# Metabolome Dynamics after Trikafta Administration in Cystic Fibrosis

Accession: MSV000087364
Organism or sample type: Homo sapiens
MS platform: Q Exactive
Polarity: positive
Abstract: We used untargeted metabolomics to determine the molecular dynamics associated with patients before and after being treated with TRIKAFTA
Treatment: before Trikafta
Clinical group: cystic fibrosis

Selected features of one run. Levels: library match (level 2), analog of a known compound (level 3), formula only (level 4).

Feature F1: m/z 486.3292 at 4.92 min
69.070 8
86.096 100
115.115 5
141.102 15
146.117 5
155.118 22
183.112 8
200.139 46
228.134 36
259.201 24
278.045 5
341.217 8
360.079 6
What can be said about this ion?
Ion C23H44N5O6+, likely [M+H]+ of C23H43N5O6; structure open. (p = 0.97).
Fragment ions: 69.070 = C5H9+; 86.096 = C5H12N+; 141.102 = C7H13N2O+; 146.117 = C7H16NO2+; 155.118 = C8H15N2O+; 200.139 = C9H18N3O2+; 228.134 = C10H18N3O3+; 341.217 = C16H29N4O4+ loss of C7H15NO2

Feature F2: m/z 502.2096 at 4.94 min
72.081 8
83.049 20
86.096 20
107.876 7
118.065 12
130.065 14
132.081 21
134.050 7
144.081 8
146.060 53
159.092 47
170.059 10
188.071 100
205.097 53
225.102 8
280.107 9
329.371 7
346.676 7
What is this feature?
Ion C27H28N5O5+, likely [M+H]+ of C27H27N5O5; structure open. Likely class: Carboxylic acids and derivatives. (p = 0.93).
Fragment ions: 72.081 = C4H10N+; 83.049 = C5H7O+; 86.096 = C5H12N+; 118.065 = C8H8N+; 130.065 = C9H8N+; 132.081 = C9H10N+; 144.081 = C10H10N+; 146.060 = C9H8NO+; 159.092 = C10H11N2+; 170.059 = C11H8NO+; 188.071 = C11H10NO2+; 205.097 = C11H13N2O2+; 225.102 = C14H13N2O+; 280.107 = C16H14N3O2+
Possible structures for C27H27N5O5 [M+H]+ (probability): O=C1CCC(C(=O)NC(Cc2c[nH]c3ccccc23)C(=O)NC(Cc2c[nH]c3ccccc23)C(=O)O)N1 (in silico): 0.14; something else: 0.86

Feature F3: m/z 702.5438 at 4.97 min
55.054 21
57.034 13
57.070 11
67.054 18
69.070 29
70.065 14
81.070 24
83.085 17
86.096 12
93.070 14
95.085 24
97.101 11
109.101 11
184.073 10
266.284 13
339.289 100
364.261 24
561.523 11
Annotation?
The ion is C39H77NO7P+. Likely class: Glycerophospholipids. (p = 0.99).
Fragment ions: 55.054 = C4H7+; 57.034 = C3H5O+; 57.070 = C4H9+; 67.054 = C5H7+; 69.070 = C5H9+; 70.065 = C4H8N+; 81.070 = C6H9+; 83.085 = C6H11+; 86.096 = C5H12N+; 93.070 = C7H9+; 95.085 = C7H11+; 97.101 = C7H13+; 109.101 = C8H13+; 184.073 = C5H15NO4P+; 266.284 = C18H36N+; 339.289 = C21H39O3+; 364.261 = C18H39NO4P+; 561.523 = C37H69O3+ loss of C2H8NO4P

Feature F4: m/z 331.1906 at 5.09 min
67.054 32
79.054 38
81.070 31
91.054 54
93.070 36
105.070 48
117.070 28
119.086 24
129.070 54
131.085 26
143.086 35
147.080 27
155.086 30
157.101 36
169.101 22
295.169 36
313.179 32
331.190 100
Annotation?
The ion is C20H27O4+. (p = 1.00).
Fragment ions: 67.054 = C5H7+; 79.054 = C6H7+; 81.070 = C6H9+; 91.054 = C7H7+; 93.070 = C7H9+; 105.070 = C8H9+; 117.070 = C9H9+; 119.086 = C9H11+; 129.070 = C10H9+; 131.085 = C10H11+; 143.086 = C11H11+ loss of C9H16O4; 147.080 = C10H11O+ loss of C10H16O3; 155.086 = C12H11+ loss of C8H16O4; 157.101 = C12H13+ loss of C8H14O4; 169.101 = C13H13+ loss of C7H14O4; 295.169 = C20H23O2+ loss of 2 H2O; 313.179 = C20H25O3+ loss of H2O; 331.190 = precursor

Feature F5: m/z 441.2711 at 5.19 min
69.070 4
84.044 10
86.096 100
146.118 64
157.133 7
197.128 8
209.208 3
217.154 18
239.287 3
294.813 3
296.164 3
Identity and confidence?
Ion C21H37N4O6+, likely [M+H]+ of C21H36N4O6; structure open. (p = 0.94).
Fragment ions: 84.044 = C4H6NO+; 86.096 = C5H12N+; 146.118 = C7H16NO2+; 157.133 = C8H17N2O+; 197.128 = C10H17N2O2+; 217.154 = C10H21N2O3+
Possible structures for C21H36N4O6 [M+H]+ (probability): CCC(C)C(NC(=O)C1CCC(=O)N1)C(=O)NC(C)C(=O)NC(CC(C)C)C(=O)OC (in silico): 0.13; CCC(C)C(NC(=O)C1CCC(=O)N1)C(=O)NC(C)C(=O)NC(C(=O)OC)C(C)CC (in silico): 0.05; something else: 0.82

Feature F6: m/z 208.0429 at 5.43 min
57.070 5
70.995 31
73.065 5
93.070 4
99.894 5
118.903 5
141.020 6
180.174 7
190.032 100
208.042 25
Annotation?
Ion C10H10NO2S+, likely [M+H]+ of C10H9NO2S; structure open. (p = 0.88).
Fragment ions: 70.995 = C3H3S+ loss of C7H7NO2; 93.070 = C7H9+ loss of C3HNO2S; 190.032 = C10H8NOS+ loss of H2O; 208.042 = precursor
Possible structures for C10H9NO2S [M+H]+ (probability): Aeruginol, OCc1csc(-c2ccccc2O)n1: 0.07; 4-[4-(hydroxymethyl)-1,3-thiazol-2-yl]phenol, OCc1csc(-c2ccc(O)cc2)n1: 0.03; something else: 0.90

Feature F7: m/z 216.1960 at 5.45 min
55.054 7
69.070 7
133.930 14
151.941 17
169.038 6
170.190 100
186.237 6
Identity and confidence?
Ion C12H26NO2+, likely [M+H]+ of C12H25NO2; structure open. Likely class: Carboxylic acids and derivatives. (p = 0.95).
Fragment ions: 55.054 = C4H7+ loss of C8H19NO2; 69.070 = C5H9+ loss of C7H17NO2; 170.190 = C11H24N+ loss of CH2O2
Possible structures for C12H25NO2 [M+H]+ (probability): 2-aminododecanoic acid, CCCCCCCCCCC(N)C(=O)O: 0.46; CC(C)CCCCCCCC(N)C(=O)O (in silico): 0.08; something else: 0.46

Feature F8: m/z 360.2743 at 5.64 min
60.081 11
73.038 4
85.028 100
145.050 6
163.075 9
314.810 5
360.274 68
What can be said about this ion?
Fragments are those of a acylcarnitine. Mass fits CAR 12:0;O, C19H37NO5, as [M+H]+. Only the carbons, unsaturation and extra oxygens of the chain are known.
Fragment ions: 60.081 = C3H10N+; 85.028 = C4H5O2+; 145.050 = C6H9O4+; 163.075 = C10H11O2+ loss of C9H27NO3; 360.274 = precursor

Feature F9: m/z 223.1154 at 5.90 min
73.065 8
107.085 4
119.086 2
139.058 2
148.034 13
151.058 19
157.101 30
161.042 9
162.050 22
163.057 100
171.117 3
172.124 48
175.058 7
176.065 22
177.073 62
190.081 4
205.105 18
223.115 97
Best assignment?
Ion C13H19OS+, likely [M+H]+ of C13H18OS; structure open. Likely class: Thiophenols. (p = 0.92).
Fragment ions: 73.065 = C4H9O+ loss of C9H10S; 148.034 = C9H8S+•; 151.058 = C9H11S+ loss of C4H8O; 157.101 = C12H13+ loss of CH6OS; 161.042 = C10H9S+ loss of C3H10O; 162.050 = C10H10S+•; 163.057 = C10H11S+ loss of C3H8O; 172.124 = C13H16+•; 175.058 = C11H11S+ loss of C2H8O; 176.065 = C11H12S+•; 177.073 = C11H13S+ loss of C2H6O; 205.105 = C13H17S+ loss of H2O; 223.115 = precursor

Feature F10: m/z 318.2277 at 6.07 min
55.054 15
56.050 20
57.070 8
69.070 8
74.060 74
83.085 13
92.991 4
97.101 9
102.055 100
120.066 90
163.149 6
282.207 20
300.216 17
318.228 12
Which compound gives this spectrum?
Ion C16H32NO5+, likely [M+H]+ of C16H31NO5; structure open. Likely class: Carboxylic acids and derivatives. (p = 0.98).
Fragment ions: 55.054 = C4H7+; 56.050 = C3H6N+; 57.070 = C4H9+; 69.070 = C5H9+; 74.060 = C3H8NO+; 83.085 = C6H11+; 97.101 = C7H13+; 102.055 = C4H8NO2+; 120.066 = C4H10NO3+ loss of C12H22O2; 163.149 = C12H19+ loss of C4H13NO5; 282.207 = C16H28NO3+ loss of 2 H2O; 300.216 = C16H30NO4+ loss of H2O; 318.228 = precursor

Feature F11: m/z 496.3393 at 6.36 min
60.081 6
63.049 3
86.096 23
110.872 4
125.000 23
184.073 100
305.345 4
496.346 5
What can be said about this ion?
The ion is C24H51NO7P+. Likely class: Glycerophospholipids. (p = 1.00).
Fragment ions: 60.081 = C3H10N+; 86.096 = C5H12N+; 125.000 = C2H6O4P+; 184.073 = C5H15NO4P+

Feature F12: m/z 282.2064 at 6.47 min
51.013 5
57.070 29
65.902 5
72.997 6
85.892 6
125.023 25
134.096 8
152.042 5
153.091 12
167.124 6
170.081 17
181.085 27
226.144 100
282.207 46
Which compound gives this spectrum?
Ion C16H28NO3+, likely [M+H]+ of C16H27NO3; structure open. (p = 0.95).
Fragment ions: 57.070 = C4H9+; 125.023 = C6H5O3+ loss of C10H23N; 134.096 = C9H12N+ loss of C7H16O3; 153.091 = C9H13O2+ loss of C7H15NO; 170.081 = C8H12NO3+ loss of C8H16; 181.085 = C10H13O3+ loss of C6H15N; 226.144 = C12H20NO3+ loss of C4H8; 282.207 = precursor

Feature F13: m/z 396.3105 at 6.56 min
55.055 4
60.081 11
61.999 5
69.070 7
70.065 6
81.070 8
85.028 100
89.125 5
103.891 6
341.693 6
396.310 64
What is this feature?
The ion is C23H42NO4+. (p = 1.00).
Fragment ions: 55.055 = C4H7+; 60.081 = C3H10N+; 69.070 = C5H9+; 70.065 = C4H8N+; 81.070 = C6H9+; 85.028 = C4H5O2+; 396.310 = precursor

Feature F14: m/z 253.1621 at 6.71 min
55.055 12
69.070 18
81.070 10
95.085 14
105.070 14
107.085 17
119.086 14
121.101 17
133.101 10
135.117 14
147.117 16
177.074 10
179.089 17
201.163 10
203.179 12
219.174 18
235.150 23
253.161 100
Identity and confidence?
Tentative composition C15H25OS+. (p = 0.80).
Fragment ions: 55.055 = C4H7+ loss of C11H18OS; 69.070 = C5H9+ loss of C10H16OS; 81.070 = C6H9+ loss of C9H16OS; 95.085 = C7H11+ loss of C8H14OS; 105.070 = C8H9+ loss of C7H16OS; 107.085 = C8H11+ loss of C7H14OS; 119.086 = C9H11+ loss of C6H14OS; 121.101 = C9H13+ loss of C6H12OS; 133.101 = C10H13+ loss of C5H12OS; 135.117 = C10H15+ loss of C5H10OS; 147.117 = C11H15+ loss of C4H10OS; 179.089 = C11H15S+ loss of C4H10O; 201.163 = C15H21+ loss of H4OS; 203.179 = C15H23+ loss of H2OS; 219.174 = C15H23O+ loss of H2S; 235.150 = C15H23S+ loss of H2O; 253.161 = precursor

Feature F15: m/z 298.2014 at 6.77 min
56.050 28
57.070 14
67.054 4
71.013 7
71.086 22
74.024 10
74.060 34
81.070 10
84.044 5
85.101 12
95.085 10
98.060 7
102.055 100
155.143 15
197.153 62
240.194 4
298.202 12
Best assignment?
[M+H]+ of 3-oxo-C12 homoserine lactone (C16H27NO4); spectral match. CCCCCCCCCC(=O)CC(=O)NC1CCOC1=O.
Fragment ions: 56.050 = C3H6N+; 57.070 = C4H9+; 67.054 = C5H7+; 71.013 = C3H3O2+; 71.086 = C5H11+; 74.024 = C2H4NO2+; 74.060 = C3H8NO+; 81.070 = C6H9+; 84.044 = C4H6NO+; 85.101 = C6H13+; 95.085 = C7H11+; 98.060 = C5H8NO+; 102.055 = C4H8NO2+ loss of C12H20O2; 155.143 = C10H19O+ loss of C6H9NO3; 197.153 = C12H21O2+ loss of C4H7NO2; 298.202 = precursor

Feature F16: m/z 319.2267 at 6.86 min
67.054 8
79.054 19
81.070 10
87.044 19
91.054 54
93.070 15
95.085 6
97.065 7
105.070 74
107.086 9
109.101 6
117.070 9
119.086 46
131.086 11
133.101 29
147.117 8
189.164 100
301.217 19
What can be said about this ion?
Ion C20H31O3+, likely [M+H]+ of C20H30O3; structure open. (p = 0.72).
Fragment ions: 67.054 = C5H7+; 79.054 = C6H7+; 81.070 = C6H9+; 87.044 = C4H7O2+; 91.054 = C7H7+; 93.070 = C7H9+; 95.085 = C7H11+; 97.065 = C6H9O+; 105.070 = C8H9+; 107.086 = C8H11+; 109.101 = C8H13+; 117.070 = C9H9+; 119.086 = C9H11+; 131.086 = C10H11+ loss of C10H20O3; 133.101 = C10H13+ loss of C10H18O3; 147.117 = C11H15+ loss of C9H16O3; 189.164 = C14H21+ loss of C6H10O3; 301.217 = C20H29O2+ loss of H2O

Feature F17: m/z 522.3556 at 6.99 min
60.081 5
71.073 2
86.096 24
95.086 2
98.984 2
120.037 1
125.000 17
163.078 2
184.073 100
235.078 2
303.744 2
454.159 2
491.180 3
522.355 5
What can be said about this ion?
The ion is C26H53NO7P+. Likely class: Glycerophospholipids. (p = 1.00).
Fragment ions: 60.081 = C3H10N+; 86.096 = C5H12N+; 125.000 = C2H6O4P+; 184.073 = C5H15NO4P+; 522.355 = precursor

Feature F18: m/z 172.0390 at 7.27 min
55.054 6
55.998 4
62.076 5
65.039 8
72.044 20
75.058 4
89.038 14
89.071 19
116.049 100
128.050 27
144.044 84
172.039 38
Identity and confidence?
Tentative composition C10H6NO2+. (p = 0.83).
Fragment ions: 89.038 = C7H5+ loss of C3HNO2; 116.049 = C8H6N+ loss of C2O2; 128.050 = C9H6N+ loss of CO2; 144.044 = C9H6NO+ loss of CO; 172.039 = precursor

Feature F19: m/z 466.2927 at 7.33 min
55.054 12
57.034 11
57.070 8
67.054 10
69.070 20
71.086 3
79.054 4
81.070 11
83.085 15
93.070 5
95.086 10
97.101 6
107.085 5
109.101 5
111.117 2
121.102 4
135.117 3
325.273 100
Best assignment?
LPE 17:1, C22H44NO7P, [M+H]+; lysophosphatidylethanolamine by its class-specific fragments. Double-bond position and branching are not determined.
Fragment ions: 55.054 = C4H7+; 57.034 = C3H5O+; 57.070 = C4H9+; 67.054 = C5H7+; 69.070 = C5H9+; 79.054 = C6H7+; 81.070 = C6H9+; 83.085 = C6H11+; 93.070 = C7H9+; 95.086 = C7H11+; 97.101 = C7H13+; 107.085 = C8H11+; 109.101 = C8H13+; 325.273 = C20H37O3+ loss of C2H8NO4P

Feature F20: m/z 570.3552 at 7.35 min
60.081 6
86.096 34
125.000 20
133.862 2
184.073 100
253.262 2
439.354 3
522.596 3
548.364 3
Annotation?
The ion is C30H53NO7P+. Likely class: Glycerophospholipids. (p = 1.00).
Fragment ions: 60.081 = C3H10N+; 86.096 = C5H12N+; 125.000 = C2H6O4P+; 184.073 = C5H15NO4P+

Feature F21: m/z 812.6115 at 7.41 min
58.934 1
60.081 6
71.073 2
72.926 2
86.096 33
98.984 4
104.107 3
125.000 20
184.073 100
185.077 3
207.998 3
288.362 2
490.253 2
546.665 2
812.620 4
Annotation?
Lipid PC 38:3 (C46H86NO8P, [M+H]+); chains and positions are not fixed. (p = 0.98).
Fragment ions: 60.081 = C3H10N+; 86.096 = C5H12N+; 125.000 = C2H6O4P+; 184.073 = C5H15NO4P+; 812.620 = precursor

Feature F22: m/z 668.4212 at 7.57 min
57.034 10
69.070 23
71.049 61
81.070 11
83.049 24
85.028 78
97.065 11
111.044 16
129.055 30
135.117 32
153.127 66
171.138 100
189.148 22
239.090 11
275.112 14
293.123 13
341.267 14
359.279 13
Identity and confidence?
Ion C32H62NO13+, likely [M+NH4]+ of C32H58O13; structure open. (p = 0.98).
Fragment ions: 57.034 = C3H5O+; 69.070 = C5H9+; 71.049 = C4H7O+; 81.070 = C6H9+; 83.049 = C5H7O+; 85.028 = C4H5O2+; 97.065 = C6H9O+; 111.044 = C6H7O2+; 129.055 = C6H9O3+; 135.117 = C10H15+; 153.127 = C10H17O+; 171.138 = C10H19O2+; 189.148 = C10H21O3+; 239.090 = C12H15O5+; 275.112 = C12H19O7+; 293.123 = C12H21O8+; 341.267 = C20H37O4+; 359.279 = C20H39O5+
Possible structures for C32H58O13 [M+NH4]+ (probability): Rha-Rha-C10-C10, CCCCCCCC(CC(=O)O)OC(=O)CC(CCCCCCC)OC1OC(C)C(O)C(O)C1OC1OC(C)C(O)C(O)C1O: 0.33; CCCCCCCC(CC(=O)O)OC(=O)CC(CCCCCCC)OC1OC(C)C(O)C(OC2OC(C)C(O)C(O)C2O)C1O: 0.06; something else: 0.61

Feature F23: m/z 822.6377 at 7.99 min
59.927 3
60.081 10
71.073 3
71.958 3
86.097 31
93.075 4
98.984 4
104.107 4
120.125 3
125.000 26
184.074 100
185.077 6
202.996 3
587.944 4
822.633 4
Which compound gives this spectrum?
The ion is C46H90NNaO7P+. Likely class: Glycerophospholipids. Another ion of the same compound would help confirm this. (p = 0.90).
Fragment ions: 60.081 = C3H10N+; 86.097 = C5H12N+; 822.633 = precursor
